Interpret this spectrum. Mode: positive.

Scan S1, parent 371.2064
129.0547; 100 C6H9O3+
143.0704; 58 C7H11O3+
69.0700; 22 C5H9+
81.0698; 14 C6H9+
137.0961; 13 C9H13O+
193.0862; 13 C11H13O3+
211.0962; 11 C11H15O4+
93.0699; 10 C7H9+
67.0545; 10 C5H7+
79.0543; 9 C6H7+
119.0855; 9 C9H11+
147.0804; 9 C10H11O+
109.1012; 8 C8H13+
57.0338; 8 C3H5O+
Call: Composition C19H31O7+; not identified further. Confidence 0.93. Eluted at 6.7 min.

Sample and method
Species: Arabidopsis thaliana
Instrument: Q Exactive
Genotype: tt4-2 mutant expressing kava SPS1
Title: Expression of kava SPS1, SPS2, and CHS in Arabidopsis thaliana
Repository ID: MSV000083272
